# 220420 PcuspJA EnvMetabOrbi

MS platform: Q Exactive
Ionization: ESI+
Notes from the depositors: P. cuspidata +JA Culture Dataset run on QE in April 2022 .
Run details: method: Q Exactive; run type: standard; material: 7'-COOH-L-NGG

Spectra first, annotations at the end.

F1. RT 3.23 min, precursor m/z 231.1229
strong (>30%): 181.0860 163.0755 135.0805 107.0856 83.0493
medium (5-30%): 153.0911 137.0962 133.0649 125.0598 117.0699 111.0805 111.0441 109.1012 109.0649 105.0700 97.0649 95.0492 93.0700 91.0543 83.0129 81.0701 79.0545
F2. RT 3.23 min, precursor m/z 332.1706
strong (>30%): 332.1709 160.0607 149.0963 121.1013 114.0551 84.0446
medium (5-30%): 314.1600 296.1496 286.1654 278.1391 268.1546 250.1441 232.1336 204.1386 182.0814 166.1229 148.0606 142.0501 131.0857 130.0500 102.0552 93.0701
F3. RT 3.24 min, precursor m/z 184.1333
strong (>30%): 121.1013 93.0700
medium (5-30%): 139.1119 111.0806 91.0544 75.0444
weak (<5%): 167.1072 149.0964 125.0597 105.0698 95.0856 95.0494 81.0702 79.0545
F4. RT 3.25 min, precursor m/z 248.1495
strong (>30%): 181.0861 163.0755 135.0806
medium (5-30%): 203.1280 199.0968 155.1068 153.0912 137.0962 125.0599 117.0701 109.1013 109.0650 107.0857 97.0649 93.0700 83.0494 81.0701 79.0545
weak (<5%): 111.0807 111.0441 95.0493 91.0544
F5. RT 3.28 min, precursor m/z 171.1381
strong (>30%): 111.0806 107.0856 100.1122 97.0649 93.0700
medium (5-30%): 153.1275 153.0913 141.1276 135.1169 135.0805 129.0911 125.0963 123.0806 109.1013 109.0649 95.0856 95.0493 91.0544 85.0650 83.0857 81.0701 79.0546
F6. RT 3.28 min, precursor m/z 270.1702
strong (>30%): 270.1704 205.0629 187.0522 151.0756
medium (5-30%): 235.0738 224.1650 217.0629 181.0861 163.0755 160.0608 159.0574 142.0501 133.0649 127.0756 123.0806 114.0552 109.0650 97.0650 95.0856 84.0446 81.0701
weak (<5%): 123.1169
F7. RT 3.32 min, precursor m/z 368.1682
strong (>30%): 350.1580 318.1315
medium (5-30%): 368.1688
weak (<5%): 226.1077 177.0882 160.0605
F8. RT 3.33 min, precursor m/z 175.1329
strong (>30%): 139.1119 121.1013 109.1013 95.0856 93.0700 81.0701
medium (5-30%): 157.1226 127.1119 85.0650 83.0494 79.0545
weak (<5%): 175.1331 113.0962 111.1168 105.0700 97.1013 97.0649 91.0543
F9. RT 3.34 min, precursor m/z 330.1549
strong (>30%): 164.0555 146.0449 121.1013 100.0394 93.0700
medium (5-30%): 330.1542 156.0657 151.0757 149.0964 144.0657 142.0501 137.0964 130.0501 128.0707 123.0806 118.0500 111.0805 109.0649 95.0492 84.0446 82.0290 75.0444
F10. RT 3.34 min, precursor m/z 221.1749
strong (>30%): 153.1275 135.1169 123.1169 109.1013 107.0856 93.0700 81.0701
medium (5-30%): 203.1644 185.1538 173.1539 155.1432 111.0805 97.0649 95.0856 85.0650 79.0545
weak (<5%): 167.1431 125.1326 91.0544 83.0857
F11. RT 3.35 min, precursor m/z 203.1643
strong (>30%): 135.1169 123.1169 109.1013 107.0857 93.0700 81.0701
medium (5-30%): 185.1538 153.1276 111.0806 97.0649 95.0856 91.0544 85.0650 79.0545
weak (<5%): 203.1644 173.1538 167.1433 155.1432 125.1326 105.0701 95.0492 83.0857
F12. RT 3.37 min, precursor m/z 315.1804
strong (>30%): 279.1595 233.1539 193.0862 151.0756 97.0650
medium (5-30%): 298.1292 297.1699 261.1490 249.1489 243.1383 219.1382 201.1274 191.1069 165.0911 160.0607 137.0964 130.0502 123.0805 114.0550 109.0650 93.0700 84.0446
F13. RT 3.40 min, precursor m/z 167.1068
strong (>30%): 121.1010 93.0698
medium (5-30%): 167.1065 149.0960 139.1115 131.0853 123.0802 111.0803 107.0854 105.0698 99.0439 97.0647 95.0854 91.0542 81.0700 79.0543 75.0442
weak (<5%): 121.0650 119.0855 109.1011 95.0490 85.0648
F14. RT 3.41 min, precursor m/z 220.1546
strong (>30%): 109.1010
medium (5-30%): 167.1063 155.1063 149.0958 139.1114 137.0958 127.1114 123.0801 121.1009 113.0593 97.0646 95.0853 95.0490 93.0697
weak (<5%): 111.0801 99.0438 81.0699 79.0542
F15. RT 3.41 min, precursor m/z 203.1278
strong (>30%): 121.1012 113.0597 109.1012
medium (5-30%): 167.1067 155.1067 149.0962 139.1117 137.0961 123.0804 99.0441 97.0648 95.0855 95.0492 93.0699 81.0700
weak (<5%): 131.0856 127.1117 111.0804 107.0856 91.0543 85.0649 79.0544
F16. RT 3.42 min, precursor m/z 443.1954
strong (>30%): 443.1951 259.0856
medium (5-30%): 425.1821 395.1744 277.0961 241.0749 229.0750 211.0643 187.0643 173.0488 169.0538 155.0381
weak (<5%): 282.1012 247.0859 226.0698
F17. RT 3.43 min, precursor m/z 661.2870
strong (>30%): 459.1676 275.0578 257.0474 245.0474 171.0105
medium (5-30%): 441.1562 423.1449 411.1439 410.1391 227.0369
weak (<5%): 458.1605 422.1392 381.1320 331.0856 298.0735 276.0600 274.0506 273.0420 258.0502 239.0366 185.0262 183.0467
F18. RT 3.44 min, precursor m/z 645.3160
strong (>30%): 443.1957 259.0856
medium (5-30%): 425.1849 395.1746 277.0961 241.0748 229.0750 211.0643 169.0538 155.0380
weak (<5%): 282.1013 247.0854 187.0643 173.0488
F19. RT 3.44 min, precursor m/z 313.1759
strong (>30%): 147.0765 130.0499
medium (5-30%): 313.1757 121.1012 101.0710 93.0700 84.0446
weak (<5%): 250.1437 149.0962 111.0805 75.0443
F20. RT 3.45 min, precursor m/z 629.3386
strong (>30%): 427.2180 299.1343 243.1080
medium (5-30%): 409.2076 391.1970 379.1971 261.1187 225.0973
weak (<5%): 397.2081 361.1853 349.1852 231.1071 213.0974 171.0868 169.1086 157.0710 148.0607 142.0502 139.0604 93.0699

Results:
F1 (231.1229): C11H19O5+; most likely C11H18O5 as [M+H]+. No structure assigned.
Structure candidates for C11H18O5 [M+H]+, most likely first: COC1OC(=O)C(C)C2C(O)CC(CO)C12 (30%); none of these (70%)
Assigned peaks: m/z 79.0545 C6H7+; m/z 81.0701 C6H9+; m/z 83.0129 C4H3O2+; m/z 83.0493 C5H7O+; m/z 91.0543 C7H7+; m/z 93.0700 C7H9+; m/z 95.0492 C6H7O+; m/z 97.0649 C6H9O+; m/z 105.0700 C8H9+; m/z 107.0856 C8H11+; m/z 109.0649 C7H9O+; m/z 109.1012 C8H13+; m/z 111.0441 C6H7O2+; m/z 111.0805 C7H11O+; m/z 117.0699 C9H9+; m/z 125.0598 C7H9O2+; m/z 133.0649 C9H9O+; m/z 135.0805 C9H11O+; m/z 153.0911 C9H13O2+; m/z 163.0755 C10H11O2+; m/z 181.0860 C10H13O3+
F2 (332.1706): C15H26NO7+; most likely C15H25NO7 as [M+H]+. No structure assigned. Likely class: Carboxylic acids and derivatives.
Assigned peaks: m/z 84.0446 C4H6NO+; m/z 93.0701 C7H9+; m/z 102.0552 C4H8NO2+; m/z 114.0551 C5H8NO2+; m/z 130.0500 C5H8NO3+; m/z 131.0857 C10H11+; m/z 142.0501 C6H8NO3+; m/z 148.0606 C5H10NO4+; m/z 149.0963 C10H13O+; m/z 160.0607 C6H10NO4+; m/z 166.1229 C10H16NO+; m/z 182.0814 C9H12NO3+; m/z 204.1386 C13H18NO+; m/z 232.1336 C14H18NO2+; m/z 250.1441 C14H20NO3+; m/z 268.1546 C14H22NO4+; m/z 278.1391 C15H20NO4+; m/z 286.1654 C14H24NO5+; m/z 296.1496 C15H22NO5+; m/z 314.1600 C15H24NO6+; m/z 332.1709 C15H26NO7+ (precursor)
F3 (184.1333): The ion is C10H18NO2+.
Assigned peaks: m/z 75.0444 C3H7O2+; m/z 81.0702 C6H9+; m/z 91.0544 C7H7+; m/z 93.0700 C7H9+; m/z 111.0806 C7H11O+; m/z 139.1119 C9H15O+; m/z 149.0964 C10H13O+
F4 (248.1495): C11H22NO5+; most likely C11H18O5 as [M+NH4]+. No structure assigned.
Assigned peaks: m/z 79.0545 C6H7+; m/z 81.0701 C6H9+; m/z 83.0494 C5H7O+; m/z 93.0700 C7H9+; m/z 95.0493 C6H7O+; m/z 97.0649 C6H9O+; m/z 107.0857 C8H11+; m/z 109.0650 C7H9O+; m/z 109.1013 C8H13+; m/z 111.0441 C6H7O2+; m/z 117.0701 C9H9+; m/z 125.0599 C7H9O2+; m/z 135.0806 C9H11O+; m/z 153.0912 C9H13O2+; m/z 155.1068 C9H15O2+; m/z 163.0755 C10H11O2+; m/z 181.0861 C10H13O3+; m/z 199.0968 C10H15O4+; m/z 203.1280 C10H19O4+
F5 (171.1381): The ion is C10H19O2+.
Assigned peaks: m/z 79.0546 C6H7+; m/z 81.0701 C6H9+; m/z 83.0857 C6H11+; m/z 85.0650 C5H9O+; m/z 91.0544 C7H7+; m/z 93.0700 C7H9+; m/z 95.0856 C7H11+; m/z 97.0649 C6H9O+; m/z 107.0856 C8H11+; m/z 109.0649 C7H9O+; m/z 109.1013 C8H13+; m/z 111.0806 C7H11O+; m/z 123.0806 C8H11O+; m/z 125.0963 C8H13O+; m/z 129.0911 C7H13O2+; m/z 135.1169 C10H15+; m/z 141.1276 C9H17O+; m/z 153.1275 C10H17O+
F6 (270.1702): The ion is C14H24NO4+.
Assigned peaks: m/z 81.0701 C6H9+; m/z 84.0446 C4H6NO+; m/z 95.0856 C7H11+; m/z 97.0650 C6H9O+; m/z 109.0650 C7H9O+; m/z 114.0552 C5H8NO2+; m/z 123.0806 C8H11O+; m/z 123.1169 C9H15+; m/z 127.0756 C7H11O2+; m/z 133.0649 C9H9O+; m/z 142.0501 C6H8NO3+; m/z 151.0756 C9H11O2+; m/z 160.0608 C6H10NO4+; m/z 181.0861 C10H13O3+; m/z 224.1650 C13H22NO2+; m/z 270.1704 C14H24NO4+ (precursor)
F7 (368.1682): The ion is C16H27NNaO7+. This ion alone may not settle the call.
Assigned peaks: m/z 350.1580 C16H25NNaO6+; m/z 368.1688 C16H27NNaO7+ (precursor)
F8 (175.1329): The ion is C9H19O3+.
Assigned peaks: m/z 79.0545 C6H7+; m/z 81.0701 C6H9+; m/z 83.0494 C5H7O+; m/z 85.0650 C5H9O+; m/z 93.0700 C7H9+; m/z 95.0856 C7H11+; m/z 97.0649 C6H9O+; m/z 109.1013 C8H13+; m/z 127.1119 C8H15O+; m/z 139.1119 C9H15O+; m/z 157.1226 C9H17O2+; m/z 175.1331 C9H19O3+ (precursor)
F9 (330.1549): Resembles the [M+H]+ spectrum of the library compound (CC(=CCNC(CCC(=O)O)C(=O)O)CCC=C(C)C(=O)O, m/z 314.1598); the precursor differs by +O. (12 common, 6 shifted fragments) Ion C15H24NO7+, neutral C15H23NO7. Suggests an extra oxygen (hydroxylated or oxidized form). The formula is firmer than the structure.
Assigned peaks: m/z 75.0444 C3H7O2+; m/z 84.0446 C4H6NO+; m/z 93.0700 C7H9+; m/z 95.0492 C6H7O+; m/z 100.0394 C4H6NO2+; m/z 109.0649 C7H9O+; m/z 111.0805 C7H11O+; m/z 118.0500 C4H8NO3+; m/z 123.0806 C8H11O+; m/z 130.0501 C5H8NO3+; m/z 146.0449 C5H8NO4+; m/z 149.0964 C10H13O+; m/z 164.0555 C5H10NO5+; m/z 330.1542 C15H24NO7+ (precursor)
F10 (221.1749): C11H25O4+; most likely C11H24O4 as [M+H]+. No structure assigned.
Assigned peaks: m/z 79.0545 C6H7+; m/z 81.0701 C6H9+; m/z 85.0650 C5H9O+; m/z 91.0544 C7H7+; m/z 93.0700 C7H9+; m/z 95.0856 C7H11+; m/z 97.0649 C6H9O+; m/z 107.0856 C8H11+; m/z 109.1013 C8H13+; m/z 111.0805 C7H11O+; m/z 123.1169 C9H15+; m/z 135.1169 C10H15+; m/z 153.1275 C10H17O+; m/z 155.1432 C10H19O+; m/z 167.1431 C11H19O+; m/z 173.1539 C10H21O2+; m/z 185.1538 C11H21O2+; m/z 203.1644 C11H23O3+
F11 (203.1643): Level 3: related to the [M+H]+ ion of 10-Hydroxydecanoic acid, O=C(O)CCCCCCCCCO, with +CH2 (+14.0157 Da). 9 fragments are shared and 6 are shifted. Likely C11H22O3, observed as [M+H]+. The scaffold is a hypothesis. May be an in-source fragment of F10.
Assigned peaks: m/z 79.0545 C6H7+; m/z 81.0701 C6H9+; m/z 83.0857 C6H11+; m/z 85.0650 C5H9O+; m/z 93.0700 C7H9+; m/z 95.0856 C7H11+; m/z 97.0649 C6H9O+; m/z 107.0857 C8H11+; m/z 109.1013 C8H13+; m/z 111.0806 C7H11O+; m/z 123.1169 C9H15+; m/z 125.1326 C9H17+; m/z 135.1169 C10H15+; m/z 153.1276 C10H17O+; m/z 167.1433 C11H19O+; m/z 203.1644 C11H23O3+ (precursor)
F12 (315.1804): Best ion formula, uncertain: C16H27O6+.
Assigned peaks: m/z 93.0700 C7H9+; m/z 97.0650 C6H9O+; m/z 109.0650 C7H9O+; m/z 123.0805 C8H11O+; m/z 151.0756 C9H11O2+; m/z 165.0911 C10H13O2+; m/z 201.1274 C14H17O+; m/z 219.1382 C14H19O2+; m/z 233.1539 C15H21O2+; m/z 243.1383 C16H19O2+; m/z 249.1489 C15H21O3+; m/z 261.1490 C16H21O3+; m/z 279.1595 C16H23O4+; m/z 297.1699 C16H25O5+
F13 (167.1068): C10H15O2+; most likely C10H14O2 as [M+H]+. No structure assigned.
Structure candidates for C10H14O2 [M+H]+, most likely first: Nepetalactone, CC1=COC(=O)C2C(C)CCC12 (4%); 3-propan-2-ylidene-5-prop-1-en-2-yloxolan-2-one, C=C(C)C1CC(=C(C)C)C(=O)O1 (4%); Mintlactone, CC1=C2CCC(C)CC2OC1=O (4%); 2,4-dimethyl-3-(2-methylprop-1-enyl)-2H-furan-5-one, CC(C)=CC1=C(C)C(=O)OC1C (4%); none of these (84%)
Assigned peaks: m/z 75.0442 C3H7O2+; m/z 79.0543 C6H7+; m/z 81.0700 C6H9+; m/z 91.0542 C7H7+; m/z 93.0698 C7H9+; m/z 95.0854 C7H11+; m/z 97.0647 C6H9O+; m/z 99.0439 C5H7O2+; m/z 105.0698 C8H9+; m/z 107.0854 C8H11+; m/z 109.1011 C8H13+; m/z 111.0803 C7H11O+; m/z 123.0802 C8H11O+; m/z 131.0853 C10H11+; m/z 139.1115 C9H15O+; m/z 149.0960 C10H13O+; m/z 167.1065 C10H15O2+ (precursor)
F14 (220.1546): C10H22NO4+; most likely C10H18O4 as [M+NH4]+. No structure assigned.
Assigned peaks: m/z 93.0697 C7H9+; m/z 95.0490 C6H7O+; m/z 95.0853 C7H11+; m/z 97.0646 C6H9O+; m/z 109.1010 C8H13+; m/z 113.0593 C6H9O2+; m/z 123.0801 C8H11O+; m/z 127.1114 C8H15O+; m/z 139.1114 C9H15O+; m/z 149.0958 C10H13O+; m/z 155.1063 C9H15O2+; m/z 167.1063 C10H15O2+
F15 (203.1278): The ion is C10H19O4+.
Assigned peaks: m/z 79.0544 C6H7+; m/z 81.0700 C6H9+; m/z 93.0699 C7H9+; m/z 95.0492 C6H7O+; m/z 95.0855 C7H11+; m/z 97.0648 C6H9O+; m/z 99.0441 C5H7O2+; m/z 109.1012 C8H13+; m/z 113.0597 C6H9O2+; m/z 123.0804 C8H11O+; m/z 139.1117 C9H15O+; m/z 149.0962 C10H13O+; m/z 155.1067 C9H15O2+; m/z 167.1067 C10H15O2+
F16 (443.1954): No confident match or formula.
F17 (661.2870): Unassigned.
F18 (645.3160): Unknown.
F19 (313.1759): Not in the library, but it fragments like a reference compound (CC(=CCNC(CCC(=O)O)C(=O)O)CCC=C(C)C(=O)O) offset by -0.9840 = +HN -O. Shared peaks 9, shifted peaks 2. That gives C15H24N2O5 ([M+H]+). Suggests O replaced by NH (such as acid to amide).
Assigned peaks: m/z 75.0443 C3H7O2+; m/z 84.0446 C4H6NO+; m/z 93.0700 C7H9+; m/z 101.0710 C4H9N2O+; m/z 111.0805 C7H11O+; m/z 130.0499 C5H8NO3+; m/z 147.0765 C5H11N2O3+; m/z 149.0962 C10H13O+; m/z 313.1757 C15H25N2O5+ (precursor)
F20 (629.3386): Unknown.
